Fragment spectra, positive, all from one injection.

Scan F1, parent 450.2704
# large, > 50 %
125.096 [C8H13O+] 189.112 [C9H17O4+] 227.128 [C12H19O4+] 415.231
# medium, 15–50 %
83.086 [C6H11+] 97.101 [C7H13+] 107.085 [C8H11+] 164.107 [C10H14NO+] 245.138 [C12H21O5+] 397.222 [C21H33O7+ loss of 2 H2O + NH3]
Annotation: Composition C21H40NO9+; not identified further. Class: Glycerolipids. Retention 280 s.

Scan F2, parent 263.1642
# large, > 50 %
263.164 [C16H23O3+ precursor]
# small, ≤ 15 %
119.085 [C9H11+] 133.101 [C10H13+] 135.080 [C9H11O+] 147.080 [C10H11O+] 161.096 [C11H13O+] 189.091 [C12H13O2+ loss of C4H10O] 203.143 [C14H19O+ loss of C2H4O2] 207.101 [C12H15O3+ loss of C4H8] 245.154 [C16H21O2+ loss of H2O]
Annotation: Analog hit: Walleminone | C=C1CC(O)C(O)C(C)C(=O)CC2C1CC2(C)C | [M+H-H2O]+ | delta +27.9949 | +CO. That gives C16H23O3+. The link is tentative. Retention 281 s.

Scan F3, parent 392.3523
# large, > 50 %
392.352 [C25H46NO2+ precursor]
# medium, 15–50 %
91.054 [C7H7+] 300.289 [C18H38NO2+ loss of C7H8]
# small, ≤ 15 %
58.066 [C3H8N+] 119.085 [C9H11+]
Annotation: C25H46NO2+; most likely C25H46NO2 as [M]+. No structure assigned. Class: Benzene and substituted derivatives. Retention 295 s.
Possible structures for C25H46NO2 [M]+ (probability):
- C[N+](C)(CCCCCCCCCCCCCCC(O)CO)Cc1ccccc1 (in silico) 0.18
- something else 0.82

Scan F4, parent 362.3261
# large, > 50 %
300.290 [C18H38NO2+ loss of C2H6O2] 362.327 [C20H44NO4+ precursor]
# small, ≤ 15 %
70.065 [C4H8N+] 88.076 [C4H10NO+] 91.054 [C7H7+] 132.102 [C6H14NO2+] 146.117 [C7H16NO2+] 226.216 227.220 256.263 [C16H34NO+]
Annotation: Composition C20H44NO4+; not identified further. Class: Organonitrogen compounds. Retention 310 s.

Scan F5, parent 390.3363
# large, > 50 %
119.085 [C9H11+]
# medium, 15–50 %
390.336 [C25H44NO2+ precursor]
# small, ≤ 15 %
58.066 [C3H8N+] 270.243 [C16H32NO2+]
Annotation: C25H44NO2+; most likely C25H44NO2 as [M]+. No structure assigned. Retention 335 s.
Possible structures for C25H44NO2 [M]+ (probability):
- CCc1ccc(C[N+](C)(C)CCCCCCCCCCCCCC(=O)O)cc1 (in silico) 0.15
- something else 0.85

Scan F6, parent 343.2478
# large, > 50 %
57.070 [C4H9+] 127.112 [C8H15O+]
# medium, 15–50 %
55.055 [C4H7+] 67.055 [C5H7+] 79.054 [C6H7+] 83.086 [C6H11+] 97.101 [C7H13+] 107.085 [C8H11+] 109.101 [C8H13+] 125.096 [C8H13O+]
Annotation: Composition C19H35O5+; not identified further. Retention 343 s.

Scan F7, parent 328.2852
# large, > 50 %
282.279 [C18H36NO+ loss of CH2O2]
# small, ≤ 15 %
72.081 [C4H10N+] 81.070 [C6H9+] 95.085 [C7H11+] 226.216 [C14H28NO+] 227.220 264.269 [C18H34N+ loss of CH2O2 + H2O] 328.288 [C19H38NO3+ precursor]
Annotation: C19H38NO3+; most likely C19H37NO3 as [M+H]+. No structure assigned. Retention 349 s.

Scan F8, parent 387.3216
# large, > 50 %
62.060 [C2H8NO+] 101.071 [C4H9N2O+]
# medium, 15–50 %
119.081 [C4H11N2O2+] 351.300 [C21H39N2O2+ loss of 2 H2O] 369.311 [C21H41N2O3+ loss of H2O]
# small, ≤ 15 %
72.045 [C3H6NO+] 143.081 [C6H11N2O2+] 280.263 [C18H34NO+] 298.274 [C18H36NO2+ loss of C3H7NO2] 326.268 [C19H36NO3+ loss of C2H7NO]
Annotation: C21H43N2O4+; most likely C21H42N2O4 as [M+H]+. No structure assigned. Class: Carboxylic acids and derivatives. Retention 385 s.

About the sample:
Source given for the study: environmental samples
Instrument: Q Exactive
Preparation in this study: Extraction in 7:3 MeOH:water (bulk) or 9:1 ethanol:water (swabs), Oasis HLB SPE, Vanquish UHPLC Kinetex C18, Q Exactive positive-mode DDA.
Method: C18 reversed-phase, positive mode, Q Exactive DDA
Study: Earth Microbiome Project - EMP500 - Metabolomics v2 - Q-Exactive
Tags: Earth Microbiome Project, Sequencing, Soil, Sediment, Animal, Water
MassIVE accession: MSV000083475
